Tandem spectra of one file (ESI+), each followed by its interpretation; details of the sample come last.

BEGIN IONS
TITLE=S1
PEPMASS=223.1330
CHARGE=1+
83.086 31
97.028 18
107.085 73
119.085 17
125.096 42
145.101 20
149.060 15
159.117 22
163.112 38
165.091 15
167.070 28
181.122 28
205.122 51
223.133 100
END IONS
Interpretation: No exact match. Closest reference: 2-(6-hydroxy-6-methyloctyl)-2H-furan-5-one, CCC(C)(O)CCCCCC1C=CC(=O)O1 ([M+H-H2O]+ 209.1536), shifted by +13.9793 (+O -H2). Ion formula C13H19O3+. Treat the relationship as a lead only. Eluted at 5.7 min.
Peaks:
- m/z 223.133 C13H19O3+ (precursor)
- m/z 205.122 C13H17O2+
- m/z 167.070 C9H11O3+
- m/z 163.112 C11H15O+
- m/z 149.060 C9H9O2+
- m/z 125.096 C8H13O+
- m/z 119.085 C9H11+
- m/z 107.085 C8H11+
- m/z 97.028 C5H5O2+
- m/z 83.086 C6H11+

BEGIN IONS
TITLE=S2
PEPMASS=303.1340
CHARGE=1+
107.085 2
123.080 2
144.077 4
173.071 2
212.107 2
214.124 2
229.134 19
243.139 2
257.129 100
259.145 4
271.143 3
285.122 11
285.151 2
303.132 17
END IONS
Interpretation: Ion formula C16H19N2O4+; adduct and structure open. Eluted at 5.8 min.
Peaks:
- m/z 303.132 C16H19N2O4+ (precursor)
- m/z 285.122 C16H17N2O3+
- m/z 259.145 C15H19N2O2+
- m/z 257.129 C15H17N2O2+
- m/z 229.134 C14H17N2O+

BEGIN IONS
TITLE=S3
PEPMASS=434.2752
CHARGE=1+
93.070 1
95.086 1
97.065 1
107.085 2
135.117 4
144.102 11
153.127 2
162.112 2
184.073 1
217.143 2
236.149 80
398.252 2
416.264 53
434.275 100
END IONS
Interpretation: Formula only (level 4): C21H39NO8, [M+H]+. Eluted at 5.9 min.
Peaks:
- m/z 434.275 C21H40NO8+ (precursor)
- m/z 416.264 C21H38NO7+
- m/z 236.149 C10H22NO5+
- m/z 144.102 C7H14NO2+
- m/z 135.117 C10H15+

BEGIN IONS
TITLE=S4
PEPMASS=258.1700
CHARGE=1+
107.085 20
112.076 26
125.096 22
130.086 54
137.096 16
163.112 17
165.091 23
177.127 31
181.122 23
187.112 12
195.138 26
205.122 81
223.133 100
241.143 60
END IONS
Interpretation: Ion formula C13H24NO4+; adduct and structure open. Eluted at 6.0 min.
Peaks:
- m/z 241.143 C13H21O4+
- m/z 223.133 C13H19O3+
- m/z 205.122 C13H17O2+
- m/z 195.138 C12H19O2+
- m/z 187.112 C13H15O+
- m/z 181.122 C11H17O2+
- m/z 177.127 C12H17O+
- m/z 165.091 C10H13O2+
- m/z 163.112 C11H15O+
- m/z 137.096 C9H13O+
- m/z 125.096 C8H13O+
- m/z 107.085 C8H11+

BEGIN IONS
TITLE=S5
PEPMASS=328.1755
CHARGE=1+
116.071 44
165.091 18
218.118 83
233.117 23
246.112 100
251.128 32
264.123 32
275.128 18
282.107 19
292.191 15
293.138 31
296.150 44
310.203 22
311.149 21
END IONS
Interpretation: Ion formula C16H26NO6+; adduct and structure open. Eluted at 5.9 min.
Peaks:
- m/z 311.149 C16H23O6+
- m/z 296.150 C15H22NO5+
- m/z 293.138 C16H21O5+
- m/z 275.128 C16H19O4+
- m/z 264.123 C14H18NO4+
- m/z 251.128 C14H19O4+
- m/z 246.112 C14H16NO3+
- m/z 233.117 C14H17O3+
- m/z 218.118 C13H16NO2+
- m/z 165.091 C10H13O2+

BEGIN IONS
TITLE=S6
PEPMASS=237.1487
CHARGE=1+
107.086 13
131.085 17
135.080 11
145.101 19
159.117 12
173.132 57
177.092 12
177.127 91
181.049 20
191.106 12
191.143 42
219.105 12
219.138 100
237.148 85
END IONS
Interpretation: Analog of parthenolide (C=C1C(=O)OC2C1CCC(C)=CCCC1(C)OC21); mass difference -12.0000, -C. Formula C14H20O3, [M+H]+. The scaffold is a hypothesis. Eluted at 5.9 min.
Peaks:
- m/z 237.148 C14H21O3+ (precursor)
- m/z 219.138 C14H19O2+
- m/z 191.143 C13H19O+
- m/z 191.106 C12H15O2+
- m/z 177.127 C12H17O+
- m/z 177.092 C11H13O2+
- m/z 173.132 C13H17+
- m/z 159.117 C12H15+
- m/z 135.080 C9H11O+
- m/z 131.085 C10H11+
- m/z 107.086 C8H11+

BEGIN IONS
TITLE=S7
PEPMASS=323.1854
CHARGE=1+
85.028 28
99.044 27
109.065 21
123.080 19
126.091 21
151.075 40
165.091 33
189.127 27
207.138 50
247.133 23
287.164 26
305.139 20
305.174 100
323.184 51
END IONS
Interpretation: Ion formula C18H27O5+; adduct and structure open. Eluted at 5.9 min.
Peaks:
- m/z 323.184 C18H27O5+ (precursor)
- m/z 305.174 C18H25O4+
- m/z 287.164 C18H23O3+
- m/z 247.133 C15H19O3+
- m/z 207.138 C13H19O2+
- m/z 189.127 C13H17O+
- m/z 165.091 C10H13O2+
- m/z 151.075 C9H11O2+
- m/z 109.065 C7H9O+
- m/z 99.044 C5H7O2+
- m/z 85.028 C4H5O2+

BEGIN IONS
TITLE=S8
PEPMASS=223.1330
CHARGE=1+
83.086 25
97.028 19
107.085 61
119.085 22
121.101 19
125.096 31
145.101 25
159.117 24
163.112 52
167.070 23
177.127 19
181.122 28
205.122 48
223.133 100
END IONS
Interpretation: Level 3: related to the [M+H-H2O]+ ion of 2-(6-hydroxy-6-methyloctyl)-2H-furan-5-one, CCC(C)(O)CCCCCC1C=CC(=O)O1, with +O -H2 (+13.9793 Da). Ion formula C13H19O3+. Treat the relationship as a lead only. Eluted at 5.9 min.
Peaks:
- m/z 223.133 C13H19O3+ (precursor)
- m/z 205.122 C13H17O2+
- m/z 177.127 C12H17O+
- m/z 167.070 C9H11O3+
- m/z 163.112 C11H15O+
- m/z 125.096 C8H13O+
- m/z 119.085 C9H11+
- m/z 107.085 C8H11+
- m/z 97.028 C5H5O2+
- m/z 83.086 C6H11+

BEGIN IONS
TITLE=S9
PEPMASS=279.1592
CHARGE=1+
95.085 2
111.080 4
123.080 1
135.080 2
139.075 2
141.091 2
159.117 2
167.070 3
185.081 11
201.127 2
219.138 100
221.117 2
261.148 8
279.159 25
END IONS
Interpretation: Ion formula C16H23O4+; adduct and structure open. Eluted at 6.0 min.
Peaks:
- m/z 279.159 C16H23O4+ (precursor)
- m/z 261.148 C16H21O3+
- m/z 219.138 C14H19O2+
- m/z 185.081 C9H13O4+
- m/z 111.080 C7H11O+

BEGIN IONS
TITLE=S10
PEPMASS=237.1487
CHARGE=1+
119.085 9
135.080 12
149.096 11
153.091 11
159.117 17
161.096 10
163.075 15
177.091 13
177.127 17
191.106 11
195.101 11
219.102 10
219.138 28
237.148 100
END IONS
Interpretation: Ion formula C14H21O3+; adduct and structure open. Eluted at 5.8 min.
Peaks:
- m/z 237.148 C14H21O3+ (precursor)
- m/z 219.138 C14H19O2+
- m/z 195.101 C11H15O3+
- m/z 191.106 C12H15O2+
- m/z 177.127 C12H17O+
- m/z 177.091 C11H13O2+
- m/z 163.075 C10H11O2+
- m/z 161.096 C11H13O+
- m/z 159.117 C12H15+
- m/z 153.091 C9H13O2+
- m/z 149.096 C10H13O+
- m/z 135.080 C9H11O+
- m/z 119.085 C9H11+

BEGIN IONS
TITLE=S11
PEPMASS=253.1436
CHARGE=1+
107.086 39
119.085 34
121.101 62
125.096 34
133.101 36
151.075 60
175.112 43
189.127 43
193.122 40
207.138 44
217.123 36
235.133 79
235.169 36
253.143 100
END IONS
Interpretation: Ion formula C14H21O4+; adduct and structure open. Eluted at 5.8 min.
Peaks:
- m/z 253.143 C14H21O4+ (precursor)
- m/z 235.133 C14H19O3+
- m/z 217.123 C14H17O2+
- m/z 207.138 C13H19O2+
- m/z 193.122 C12H17O2+
- m/z 189.127 C13H17O+
- m/z 175.112 C12H15O+
- m/z 151.075 C9H11O2+
- m/z 125.096 C8H13O+
- m/z 119.085 C9H11+
- m/z 107.086 C8H11+

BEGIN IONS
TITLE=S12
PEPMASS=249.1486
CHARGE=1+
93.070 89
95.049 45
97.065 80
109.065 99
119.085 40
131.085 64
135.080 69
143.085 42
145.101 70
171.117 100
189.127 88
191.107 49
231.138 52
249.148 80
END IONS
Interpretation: Ion formula C15H21O3+; adduct and structure open. Eluted at 6.0 min.
Peaks:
- m/z 249.148 C15H21O3+ (precursor)
- m/z 231.138 C15H19O2+
- m/z 191.107 C12H15O2+
- m/z 189.127 C13H17O+
- m/z 171.117 C13H15+
- m/z 143.085 C11H11+
- m/z 135.080 C9H11O+
- m/z 131.085 C10H11+
- m/z 119.085 C9H11+
- m/z 109.065 C7H9O+
- m/z 97.065 C6H9O+
- m/z 95.049 C6H7O+
- m/z 93.070 C7H9+

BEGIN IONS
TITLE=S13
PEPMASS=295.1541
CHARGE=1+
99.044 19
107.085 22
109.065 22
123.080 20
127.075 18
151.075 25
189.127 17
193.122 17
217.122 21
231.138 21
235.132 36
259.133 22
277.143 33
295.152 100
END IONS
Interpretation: Ion formula probably C16H23O5+. Eluted at 6.0 min.
Peaks:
- m/z 295.152 C16H23O5+ (precursor)
- m/z 277.143 C16H21O4+
- m/z 259.133 C16H19O3+
- m/z 235.132 C14H19O3+
- m/z 231.138 C15H19O2+
- m/z 217.122 C14H17O2+
- m/z 193.122 C12H17O2+
- m/z 189.127 C13H17O+
- m/z 151.075 C9H11O2+
- m/z 127.075 C7H11O2+
- m/z 109.065 C7H9O+
- m/z 107.085 C8H11+
- m/z 99.044 C5H7O2+

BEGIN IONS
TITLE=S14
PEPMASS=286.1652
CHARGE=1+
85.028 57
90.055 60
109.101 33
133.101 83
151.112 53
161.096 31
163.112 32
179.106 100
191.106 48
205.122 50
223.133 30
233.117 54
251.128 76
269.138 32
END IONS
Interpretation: Ion formula C14H24NO5+; adduct and structure open. Eluted at 6.0 min.
Peaks:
- m/z 269.138 C14H21O5+
- m/z 251.128 C14H19O4+
- m/z 233.117 C14H17O3+
- m/z 223.133 C13H19O3+
- m/z 205.122 C13H17O2+
- m/z 191.106 C12H15O2+
- m/z 179.106 C11H15O2+
- m/z 163.112 C11H15O+
- m/z 161.096 C11H13O+
- m/z 151.112 C10H15O+
- m/z 109.101 C8H13+
- m/z 85.028 C4H5O2+

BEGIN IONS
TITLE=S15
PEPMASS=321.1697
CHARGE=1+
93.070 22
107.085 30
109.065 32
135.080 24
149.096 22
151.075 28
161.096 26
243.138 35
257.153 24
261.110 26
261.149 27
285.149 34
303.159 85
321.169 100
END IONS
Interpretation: Ion formula C18H25O5+; adduct and structure open. Eluted at 6.0 min.
Peaks:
- m/z 321.169 C18H25O5+ (precursor)
- m/z 303.159 C18H23O4+
- m/z 285.149 C18H21O3+
- m/z 261.149 C16H21O3+
- m/z 257.153 C17H21O2+
- m/z 243.138 C16H19O2+
- m/z 161.096 C11H13O+
- m/z 151.075 C9H11O2+
- m/z 149.096 C10H13O+
- m/z 135.080 C9H11O+
- m/z 109.065 C7H9O+
- m/z 107.085 C8H11+
- m/z 93.070 C7H9+

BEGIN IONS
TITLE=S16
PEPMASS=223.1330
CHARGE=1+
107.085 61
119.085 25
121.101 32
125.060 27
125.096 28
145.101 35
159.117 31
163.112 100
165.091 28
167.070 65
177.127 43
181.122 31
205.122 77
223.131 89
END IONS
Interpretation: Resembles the [M+H-H2O]+ spectrum of 2-(6-hydroxy-6-methyloctyl)-2H-furan-5-one (CCC(C)(O)CCCCCC1C=CC(=O)O1, m/z 209.1536); the precursor differs by +O -H2. That gives C13H19O3+. The scaffold is a hypothesis. Possibly an in-source product of S14. Eluted at 6.0 min.
Peaks:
- m/z 223.131 C13H19O3+ (precursor)
- m/z 205.122 C13H17O2+
- m/z 177.127 C12H17O+
- m/z 167.070 C9H11O3+
- m/z 163.112 C11H15O+
- m/z 125.096 C8H13O+
- m/z 125.060 C7H9O2+
- m/z 119.085 C9H11+
- m/z 107.085 C8H11+

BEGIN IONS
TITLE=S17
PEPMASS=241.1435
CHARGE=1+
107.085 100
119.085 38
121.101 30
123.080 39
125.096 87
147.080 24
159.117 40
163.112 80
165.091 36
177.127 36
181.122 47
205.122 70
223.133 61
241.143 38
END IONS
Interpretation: Ion C13H21O4+, likely [M+H]+ of C13H20O4; structure open. Eluted at 5.6 min.
Peaks:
- m/z 241.143 C13H21O4+ (precursor)
- m/z 223.133 C13H19O3+
- m/z 205.122 C13H17O2+
- m/z 181.122 C11H17O2+
- m/z 177.127 C12H17O+
- m/z 165.091 C10H13O2+
- m/z 163.112 C11H15O+
- m/z 159.117 C12H15+
- m/z 147.080 C10H11O+
- m/z 125.096 C8H13O+
- m/z 119.085 C9H11+
- m/z 107.085 C8H11+

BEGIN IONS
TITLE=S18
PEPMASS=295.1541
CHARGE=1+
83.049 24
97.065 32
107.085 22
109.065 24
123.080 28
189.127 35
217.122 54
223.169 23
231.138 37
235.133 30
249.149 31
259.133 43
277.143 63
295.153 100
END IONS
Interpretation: Ion C16H23O5+, likely [M+H]+ of C16H22O5; structure open. Eluted at 5.9 min.
Possible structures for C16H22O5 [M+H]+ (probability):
- CC1=C(C=O)OC2OC3(C)CCC4C(C)CCC1C24OO3: 0.13
- CC=C1C(=O)OC2OC3(C)CCC4C(C)CCC1C24OO3: 0.03
- none of these: 0.84
Peaks:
- m/z 295.153 C16H23O5+ (precursor)
- m/z 277.143 C16H21O4+
- m/z 259.133 C16H19O3+
- m/z 249.149 C15H21O3+
- m/z 235.133 C14H19O3+
- m/z 231.138 C15H19O2+
- m/z 223.169 C14H23O2+
- m/z 217.122 C14H17O2+
- m/z 189.127 C13H17O+
- m/z 109.065 C7H9O+
- m/z 107.085 C8H11+
- m/z 97.065 C6H9O+
- m/z 83.049 C5H7O+

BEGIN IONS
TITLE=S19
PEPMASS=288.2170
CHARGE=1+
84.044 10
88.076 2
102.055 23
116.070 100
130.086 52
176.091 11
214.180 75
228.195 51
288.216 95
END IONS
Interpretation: Ion formula C15H30NO4+; adduct and structure open. Eluted at 6.0 min.
Peaks:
- m/z 288.216 C15H30NO4+ (precursor)
- m/z 228.195 C13H26NO2+
- m/z 214.180 C12H24NO2+
- m/z 176.091 C7H14NO4+
- m/z 130.086 C6H12NO2+
- m/z 116.070 C5H10NO2+
- m/z 102.055 C4H8NO2+
- m/z 84.044 C4H6NO+

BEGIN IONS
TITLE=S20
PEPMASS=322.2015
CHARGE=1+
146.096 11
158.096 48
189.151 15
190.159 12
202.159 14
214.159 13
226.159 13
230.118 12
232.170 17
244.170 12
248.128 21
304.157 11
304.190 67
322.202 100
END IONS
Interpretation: Ion formula C18H28NO4+; adduct and structure open. Eluted at 5.9 min.
Peaks:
- m/z 322.202 C18H28NO4+ (precursor)
- m/z 304.190 C18H26NO3+
- m/z 248.128 C14H18NO3+
- m/z 244.170 C16H22NO+
- m/z 232.170 C15H22NO+
- m/z 226.159 C16H20N+
- m/z 214.159 C15H20N+
- m/z 202.159 C14H20N+
- m/z 190.159 C13H20N+
- m/z 189.151 C13H19N+•
- m/z 158.096 C11H12N+
- m/z 146.096 C10H12N+

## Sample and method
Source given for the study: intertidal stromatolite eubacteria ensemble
Instrument: Q Exactive
Sample metadata: site: S7; method: C18 reverse phase, positive ESI, Q Exactive; setting: stromatolite barrage pool; extract: methanol (100%); material: pool water (dissolved organic matter)
Study: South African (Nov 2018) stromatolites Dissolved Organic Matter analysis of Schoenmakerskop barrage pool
